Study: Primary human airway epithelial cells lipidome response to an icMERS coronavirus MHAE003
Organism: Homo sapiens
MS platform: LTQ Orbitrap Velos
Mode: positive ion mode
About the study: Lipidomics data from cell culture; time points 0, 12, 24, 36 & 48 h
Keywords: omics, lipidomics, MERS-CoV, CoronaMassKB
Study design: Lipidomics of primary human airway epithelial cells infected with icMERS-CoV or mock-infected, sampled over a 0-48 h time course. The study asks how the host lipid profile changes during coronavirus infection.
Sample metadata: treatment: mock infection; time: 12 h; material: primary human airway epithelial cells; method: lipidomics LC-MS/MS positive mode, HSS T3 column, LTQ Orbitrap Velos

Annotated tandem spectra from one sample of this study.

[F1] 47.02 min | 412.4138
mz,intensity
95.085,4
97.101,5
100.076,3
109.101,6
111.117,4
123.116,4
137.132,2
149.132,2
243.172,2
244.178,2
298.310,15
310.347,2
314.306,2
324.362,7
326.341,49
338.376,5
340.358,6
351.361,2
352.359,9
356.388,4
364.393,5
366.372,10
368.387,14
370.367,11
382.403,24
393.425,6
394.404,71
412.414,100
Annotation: Ion C26H54NO2+, likely [M+H]+ of C26H53NO2; structure open. Estimated probability 0.82.
Peaks:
412.414 C26H54NO2+ precursor
394.404 C26H52NO+ loss of H2O
382.403 C25H52NO+ loss of CH2O
370.367 C23H48NO2+ loss of C3H6
368.387 C24H50NO+ loss of C2H4O
366.372 C24H48NO+ loss of C2H6O
364.393 C25H50N+ loss of CH4O2
356.388 C23H50NO+ loss of C3H4O
340.358 C22H46NO+ loss of C4H8O
338.376 C23H48N+ loss of C3H6O2
326.341 C21H44NO+ loss of C5H10O
324.362 C22H46N+ loss of C4H8O2
298.310 C19H40NO+ loss of C7H14O
123.116 C9H15+
111.117 C8H15+
109.101 C8H13+
100.076 C5H10NO+
97.101 C7H13+
95.085 C7H11+

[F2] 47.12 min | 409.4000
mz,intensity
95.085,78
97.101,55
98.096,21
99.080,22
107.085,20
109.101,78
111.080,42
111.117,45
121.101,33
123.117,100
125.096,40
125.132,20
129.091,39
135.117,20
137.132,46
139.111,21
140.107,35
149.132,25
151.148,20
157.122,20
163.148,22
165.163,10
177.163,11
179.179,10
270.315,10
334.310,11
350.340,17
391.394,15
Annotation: Ion C27H53O2+, likely [M+H]+ of C27H52O2; structure open. Estimated probability 0.93.
Peaks:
391.394 C27H51O+ loss of H2O
179.179 C13H23+
177.163 C13H21+
165.163 C12H21+
163.148 C12H19+
157.122 C9H17O2+
151.148 C11H19+
149.132 C11H17+
139.111 C9H15O+
137.132 C10H17+
135.117 C10H15+
129.091 C7H13O2+
125.132 C9H17+
125.096 C8H13O+
123.117 C9H15+
121.101 C9H13+
111.117 C8H15+
111.080 C7H11O+
109.101 C8H13+
107.085 C8H11+
99.080 C6H11O+
97.101 C7H13+
95.085 C7H11+

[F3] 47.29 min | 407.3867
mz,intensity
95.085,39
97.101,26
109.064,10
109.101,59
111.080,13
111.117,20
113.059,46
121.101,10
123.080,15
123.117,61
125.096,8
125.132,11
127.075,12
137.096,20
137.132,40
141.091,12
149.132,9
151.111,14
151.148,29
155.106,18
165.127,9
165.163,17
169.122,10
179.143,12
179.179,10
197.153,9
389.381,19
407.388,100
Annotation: Ion C27H51O2+, likely [M+H]+ of C27H50O2; structure open. Estimated probability 0.91.
Structure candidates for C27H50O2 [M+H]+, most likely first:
CCCCCCCCCCCCCCCCCCCCCCC1=CC(C)OC1=O (in silico), p=0.07
not listed, p=0.93
Peaks:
407.388 C27H51O2+ precursor
197.153 C12H21O2+
179.179 C13H23+
179.143 C12H19O+
169.122 C10H17O2+
165.163 C12H21+
165.127 C11H17O+
155.106 C9H15O2+
151.148 C11H19+
151.111 C10H15O+
149.132 C11H17+
141.091 C8H13O2+
137.132 C10H17+
137.096 C9H13O+
127.075 C7H11O2+
125.132 C9H17+
125.096 C8H13O+
123.117 C9H15+
123.080 C8H11O+
121.101 C9H13+
113.059 C6H9O2+
111.117 C8H15+
111.080 C7H11O+
109.101 C8H13+
109.064 C7H9O+
97.101 C7H13+
95.085 C7H11+

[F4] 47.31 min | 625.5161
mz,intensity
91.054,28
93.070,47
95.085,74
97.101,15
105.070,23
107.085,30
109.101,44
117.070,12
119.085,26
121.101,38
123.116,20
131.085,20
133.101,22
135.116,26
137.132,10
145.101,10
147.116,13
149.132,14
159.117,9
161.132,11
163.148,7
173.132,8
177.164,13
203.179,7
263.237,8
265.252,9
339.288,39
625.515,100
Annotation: Ion C41H69O4+, likely [M+H-H2O]+ of C41H70O5; structure open. Likely class: Glycerolipids. Estimated probability 0.97.
Peaks:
625.515 C41H69O4+ precursor
339.288 C21H39O3+
265.252 C18H33O+
263.237 C18H31O+
203.179 C15H23+
177.164 C13H21+
173.132 C13H17+
163.148 C12H19+
161.132 C12H17+
159.117 C12H15+
149.132 C11H17+
147.116 C11H15+
145.101 C11H13+
137.132 C10H17+
135.116 C10H15+
133.101 C10H13+
131.085 C10H11+
123.116 C9H15+
121.101 C9H13+
119.085 C9H11+
117.070 C9H9+
109.101 C8H13+
107.085 C8H11+
105.070 C8H9+
97.101 C7H13+
95.085 C7H11+
93.070 C7H9+
91.054 C7H7+

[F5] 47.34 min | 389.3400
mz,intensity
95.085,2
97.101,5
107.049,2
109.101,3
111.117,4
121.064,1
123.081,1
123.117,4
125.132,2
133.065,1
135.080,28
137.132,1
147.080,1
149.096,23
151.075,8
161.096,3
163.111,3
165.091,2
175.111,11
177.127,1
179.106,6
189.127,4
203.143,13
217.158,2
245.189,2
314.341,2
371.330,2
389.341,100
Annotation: Ion formula probably C26H45O2+. Estimated probability 0.77.
Peaks:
389.341 C26H45O2+ precursor
371.330 C26H43O+ loss of H2O
245.189 C17H25O+ loss of C9H20O
217.158 C15H21O+ loss of C11H24O
203.143 C14H19O+ loss of C12H26O
189.127 C13H17O+
179.106 C11H15O2+
175.111 C12H15O+
165.091 C10H13O2+
163.111 C11H15O+
161.096 C11H13O+
151.075 C9H11O2+
149.096 C10H13O+
147.080 C10H11O+
137.132 C10H17+
135.080 C9H11O+
125.132 C9H17+
123.117 C9H15+
111.117 C8H15+
109.101 C8H13+
107.049 C7H7O+
97.101 C7H13+
95.085 C7H11+

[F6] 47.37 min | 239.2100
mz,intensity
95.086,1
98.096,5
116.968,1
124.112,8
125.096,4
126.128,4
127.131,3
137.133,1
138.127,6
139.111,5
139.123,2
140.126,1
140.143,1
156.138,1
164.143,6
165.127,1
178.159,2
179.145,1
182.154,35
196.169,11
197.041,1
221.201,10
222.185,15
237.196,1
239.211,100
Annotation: The ion is C14H27N2O+. Estimated probability 0.95.
Peaks:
239.211 C14H27N2O+ precursor
222.185 C14H24NO+ loss of NH3
221.201 C14H25N2+ loss of H2O
196.169 C12H22NO+ loss of C2H5N
182.154 C11H20NO+ loss of C3H7N
178.159 C12H20N+ loss of C2H7NO
164.143 C11H18N+ loss of C3H9NO
139.123 C8H15N2+ loss of C6H12O
139.111 C9H15O+ loss of C5H12N2
138.127 C9H16N+ loss of C5H11NO
126.128 C8H16N+ loss of C6H11NO
125.096 C8H13O+ loss of C6H14N2
124.112 C8H14N+ loss of C6H13NO
98.096 C6H12N+ loss of C8H15NO

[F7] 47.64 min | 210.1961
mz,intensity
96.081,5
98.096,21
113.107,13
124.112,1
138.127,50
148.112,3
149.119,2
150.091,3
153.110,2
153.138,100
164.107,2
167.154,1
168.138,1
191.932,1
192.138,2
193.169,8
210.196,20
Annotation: Ion C12H24N3+, likely [M+H]+ of C12H23N3; structure open. Estimated probability 0.85.
Peaks:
210.196 C12H24N3+ precursor
193.169 C12H21N2+ loss of NH3
153.138 C9H17N2+ loss of C3H7N
138.127 C9H16N+ loss of C3H8N2
113.107 C6H13N2+ loss of C6H11N
98.096 C6H12N+ loss of C6H12N2
96.081 C6H10N+ loss of C6H14N2

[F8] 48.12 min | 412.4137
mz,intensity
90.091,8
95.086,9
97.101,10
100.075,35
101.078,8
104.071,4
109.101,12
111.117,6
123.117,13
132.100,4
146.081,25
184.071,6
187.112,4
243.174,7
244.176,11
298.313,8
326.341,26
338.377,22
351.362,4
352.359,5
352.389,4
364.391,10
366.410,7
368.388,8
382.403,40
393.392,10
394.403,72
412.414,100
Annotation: Ion C26H54NO2+, likely [M+H]+ of C26H53NO2; structure open. Estimated probability 0.84.
Peaks:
412.414 C26H54NO2+ precursor
394.403 C26H52NO+ loss of H2O
382.403 C25H52NO+ loss of CH2O
368.388 C24H50NO+ loss of C2H4O
366.410 C25H52N+ loss of CH2O2
364.391 C25H50N+ loss of CH4O2
352.359 C23H46NO+ loss of C3H8O
351.362 C24H47O+ loss of C2H7NO
338.377 C23H48N+ loss of C3H6O2
326.341 C21H44NO+ loss of C5H10O
123.117 C9H15+
111.117 C8H15+
109.101 C8H13+
104.071 C4H10NO2+
100.075 C5H10NO+
97.101 C7H13+
95.086 C7H11+
90.091 C4H12NO+

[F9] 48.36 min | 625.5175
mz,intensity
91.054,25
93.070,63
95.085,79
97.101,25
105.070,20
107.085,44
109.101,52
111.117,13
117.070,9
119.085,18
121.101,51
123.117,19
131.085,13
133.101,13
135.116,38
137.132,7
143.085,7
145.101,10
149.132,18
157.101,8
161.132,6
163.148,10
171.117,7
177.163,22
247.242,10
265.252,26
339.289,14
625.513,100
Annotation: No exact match. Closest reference: DG 36:6 ([M+H-H2O]+ 595.4721), shifted by +30.0470 (+C2H6). Ion formula C41H69O4+. Treat the relationship as a lead only.
Peaks:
625.513 C41H69O4+ precursor
177.163 C13H21+
171.117 C13H15+
163.148 C12H19+
161.132 C12H17+
149.132 C11H17+
145.101 C11H13+
143.085 C11H11+
137.132 C10H17+
135.116 C10H15+
133.101 C10H13+
131.085 C10H11+
123.117 C9H15+
121.101 C9H13+
119.085 C9H11+
117.070 C9H9+
111.117 C8H15+
109.101 C8H13+
107.085 C8H11+
105.070 C8H9+
97.101 C7H13+
95.085 C7H11+
93.070 C7H9+
91.054 C7H7+

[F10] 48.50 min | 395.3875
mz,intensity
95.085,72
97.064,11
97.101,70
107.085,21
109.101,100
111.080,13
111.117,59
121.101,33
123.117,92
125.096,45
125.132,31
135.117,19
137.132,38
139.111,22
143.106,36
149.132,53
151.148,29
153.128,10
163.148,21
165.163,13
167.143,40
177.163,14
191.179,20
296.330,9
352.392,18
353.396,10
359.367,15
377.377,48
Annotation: Ion C26H51O2+, likely [M+H]+ of C26H50O2; structure open. Estimated probability 0.76.
Peaks:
377.377 C26H49O+ loss of H2O
359.367 C26H47+ loss of 2 H2O
191.179 C14H23+
177.163 C13H21+
167.143 C11H19O+
165.163 C12H21+
163.148 C12H19+
153.128 C10H17O+
151.148 C11H19+
149.132 C11H17+
143.106 C8H15O2+
139.111 C9H15O+
137.132 C10H17+
135.117 C10H15+
125.132 C9H17+
125.096 C8H13O+
123.117 C9H15+
121.101 C9H13+
111.117 C8H15+
111.080 C7H11O+
109.101 C8H13+
107.085 C8H11+
97.101 C7H13+
97.064 C6H9O+
95.085 C7H11+

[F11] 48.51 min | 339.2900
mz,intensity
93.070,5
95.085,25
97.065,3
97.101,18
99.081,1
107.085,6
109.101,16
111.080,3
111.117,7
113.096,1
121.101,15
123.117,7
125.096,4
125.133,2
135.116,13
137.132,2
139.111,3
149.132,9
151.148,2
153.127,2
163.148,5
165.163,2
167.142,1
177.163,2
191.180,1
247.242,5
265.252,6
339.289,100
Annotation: The ion is C21H39O3+. Estimated probability 1.00.
Peaks:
339.289 C21H39O3+ precursor
265.252 C18H33O+ loss of C3H6O2
247.242 C18H31+ loss of C3H8O3
191.180 C14H23+ loss of C7H16O3
177.163 C13H21+ loss of C8H18O3
167.142 C11H19O+ loss of C10H20O2
165.163 C12H21+ loss of C9H18O3
163.148 C12H19+ loss of C9H20O3
153.127 C10H17O+ loss of C11H22O2
151.148 C11H19+ loss of C10H20O3
149.132 C11H17+ loss of C10H22O3
139.111 C9H15O+
137.132 C10H17+
135.116 C10H15+
125.133 C9H17+
125.096 C8H13O+
123.117 C9H15+
121.101 C9H13+
113.096 C7H13O+
111.117 C8H15+
111.080 C7H11O+
109.101 C8H13+
107.085 C8H11+
99.081 C6H11O+
97.101 C7H13+
97.065 C6H9O+
95.085 C7H11+
93.070 C7H9+

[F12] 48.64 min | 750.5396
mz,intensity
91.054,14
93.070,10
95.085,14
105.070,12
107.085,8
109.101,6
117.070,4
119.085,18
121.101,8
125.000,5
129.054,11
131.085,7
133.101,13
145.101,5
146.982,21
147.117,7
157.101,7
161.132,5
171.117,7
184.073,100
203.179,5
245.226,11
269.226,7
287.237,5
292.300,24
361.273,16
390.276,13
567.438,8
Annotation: The ion is C43H77NO7P+. Likely class: Glycerophospholipids. Estimated probability 0.99.
Peaks:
361.273 C23H37O3+
292.300 C20H38N+
287.237 C20H31O+
269.226 C20H29+
245.226 C18H29+
203.179 C15H23+
184.073 C5H15NO4P+
171.117 C13H15+
161.132 C12H17+
157.101 C12H13+
147.117 C11H15+
145.101 C11H13+
133.101 C10H13+
131.085 C10H11+
129.054 C6H9O3+
125.000 C2H6O4P+
121.101 C9H13+
119.085 C9H11+
117.070 C9H9+
109.101 C8H13+
107.085 C8H11+
105.070 C8H9+
95.085 C7H11+
93.070 C7H9+
91.054 C7H7+

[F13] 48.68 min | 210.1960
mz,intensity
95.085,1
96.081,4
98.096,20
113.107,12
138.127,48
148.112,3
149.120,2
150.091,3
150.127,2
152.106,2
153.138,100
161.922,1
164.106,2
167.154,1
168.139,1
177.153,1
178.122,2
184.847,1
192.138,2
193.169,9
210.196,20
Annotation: Ion C12H24N3+, likely [M+H]+ of C12H23N3; structure open. Estimated probability 0.85.
Peaks:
210.196 C12H24N3+ precursor
193.169 C12H21N2+ loss of NH3
153.138 C9H17N2+ loss of C3H7N
138.127 C9H16N+ loss of C3H8N2
113.107 C6H13N2+ loss of C6H11N
98.096 C6H12N+ loss of C6H12N2
96.081 C6H10N+ loss of C6H14N2

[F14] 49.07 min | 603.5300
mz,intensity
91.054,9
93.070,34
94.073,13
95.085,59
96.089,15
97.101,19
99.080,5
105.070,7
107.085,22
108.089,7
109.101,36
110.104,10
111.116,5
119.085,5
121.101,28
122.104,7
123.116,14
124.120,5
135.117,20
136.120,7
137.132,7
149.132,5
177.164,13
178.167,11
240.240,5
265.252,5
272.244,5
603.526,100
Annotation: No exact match. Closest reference: DG 34:1 ([M+H-H2O]+ 577.5190), shifted by +26.0157 (+C2H2). That gives C39H71O4+. The link is tentative.
Peaks:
265.252 C18H33O+
177.164 C13H21+
149.132 C11H17+
137.132 C10H17+
135.117 C10H15+
123.116 C9H15+
121.101 C9H13+
119.085 C9H11+
111.116 C8H15+
109.101 C8H13+
107.085 C8H11+
105.070 C8H9+
99.080 C6H11O+
97.101 C7H13+
95.085 C7H11+
93.070 C7H9+

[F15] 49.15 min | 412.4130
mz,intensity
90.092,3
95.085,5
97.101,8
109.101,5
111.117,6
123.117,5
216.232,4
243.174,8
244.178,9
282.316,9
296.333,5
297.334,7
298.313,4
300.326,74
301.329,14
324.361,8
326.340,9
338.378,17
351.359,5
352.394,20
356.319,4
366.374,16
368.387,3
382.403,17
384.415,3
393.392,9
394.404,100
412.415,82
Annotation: Ion C26H54NO2+, likely [M+H]+ of C26H53NO2; structure open. Estimated probability 0.93.
Peaks:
412.415 C26H54NO2+ precursor
394.404 C26H52NO+ loss of H2O
382.403 C25H52NO+ loss of CH2O
366.374 C24H48NO+ loss of C2H6O
352.394 C24H50N+ loss of C2H4O2
351.359 C24H47O+ loss of C2H7NO
338.378 C23H48N+ loss of C3H6O2
326.340 C21H44NO+ loss of C5H10O
324.361 C22H46N+ loss of C4H8O2
300.326 C19H42NO+ loss of C7H12O
282.316 C19H40N+ loss of C7H14O2
216.232 C13H30NO+ loss of C13H24O
123.117 C9H15+
111.117 C8H15+
109.101 C8H13+
97.101 C7H13+
95.085 C7H11+

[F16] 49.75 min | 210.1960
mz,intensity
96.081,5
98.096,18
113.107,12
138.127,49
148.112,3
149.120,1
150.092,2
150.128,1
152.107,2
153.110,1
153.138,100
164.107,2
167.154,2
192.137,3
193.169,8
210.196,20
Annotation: Ion C12H24N3+, likely [M+H]+ of C12H23N3; structure open. Estimated probability 0.85.
Peaks:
210.196 C12H24N3+ precursor
193.169 C12H21N2+ loss of NH3
153.138 C9H17N2+ loss of C3H7N
138.127 C9H16N+ loss of C3H8N2
113.107 C6H13N2+ loss of C6H11N
98.096 C6H12N+ loss of C6H12N2
96.081 C6H10N+ loss of C6H14N2

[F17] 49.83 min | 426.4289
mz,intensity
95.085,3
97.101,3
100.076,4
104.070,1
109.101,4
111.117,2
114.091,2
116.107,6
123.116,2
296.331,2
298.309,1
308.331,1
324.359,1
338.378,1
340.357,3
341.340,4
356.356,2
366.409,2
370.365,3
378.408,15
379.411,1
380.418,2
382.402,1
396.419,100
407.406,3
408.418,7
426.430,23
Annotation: Ion C27H56NO2+, likely [M+H]+ of C27H55NO2; structure open. Estimated probability 0.84.
Peaks:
426.430 C27H56NO2+ precursor
408.418 C27H54NO+ loss of H2O
396.419 C26H54NO+ loss of CH2O
378.408 C26H52N+ loss of CH4O2
341.340 C22H45O2+ loss of C5H11N
116.107 C6H14NO+
100.076 C5H10NO+

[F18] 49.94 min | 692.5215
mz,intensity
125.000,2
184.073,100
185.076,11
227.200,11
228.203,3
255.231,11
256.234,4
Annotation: Lipid: PC 29:0 (C37H74NO8P, [M+H]+).
Peaks:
255.231 C16H31O2+
227.200 C14H27O2+
184.073 C5H15NO4P+

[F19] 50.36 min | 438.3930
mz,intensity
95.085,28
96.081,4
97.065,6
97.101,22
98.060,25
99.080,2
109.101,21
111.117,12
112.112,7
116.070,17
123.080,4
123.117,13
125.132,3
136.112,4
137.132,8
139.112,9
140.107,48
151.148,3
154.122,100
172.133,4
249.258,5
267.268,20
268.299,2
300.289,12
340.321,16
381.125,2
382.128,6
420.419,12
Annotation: Ion C27H52NO3+, likely [M+H]+ of C27H51NO3; structure open. Likely class: Fatty Acyls. Estimated probability 0.92.
Structure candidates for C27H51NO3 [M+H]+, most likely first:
CCCCCCCCCCCCCCCCCC(=O)ON1C(C)(C)CC(=O)CC1(C)C (in silico), p=0.17
not listed, p=0.83
Peaks:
340.321 C21H42NO2+ loss of C6H10O
300.289 C18H38NO2+ loss of C9H14O
267.268 C18H35O+ loss of C9H17NO2
249.258 C18H33+ loss of C9H19NO3
172.133 C9H18NO2+
154.122 C9H16NO+
140.107 C8H14NO+
139.112 C9H15O+
137.132 C10H17+
123.117 C9H15+
123.080 C8H11O+
116.070 C5H10NO2+
112.112 C7H14N+
111.117 C8H15+
109.101 C8H13+
98.060 C5H8NO+
97.101 C7H13+
97.065 C6H9O+
96.081 C6H10N+
95.085 C7H11+

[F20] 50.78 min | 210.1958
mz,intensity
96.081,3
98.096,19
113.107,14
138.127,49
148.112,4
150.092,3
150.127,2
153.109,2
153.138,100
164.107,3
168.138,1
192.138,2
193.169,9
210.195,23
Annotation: Ion C12H24N3+, likely [M+H]+ of C12H23N3; structure open. Estimated probability 0.85.
Peaks:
210.195 C12H24N3+ precursor
193.169 C12H21N2+ loss of NH3
153.138 C9H17N2+ loss of C3H7N
138.127 C9H16N+ loss of C3H8N2
113.107 C6H13N2+ loss of C6H11N
98.096 C6H12N+ loss of C6H12N2
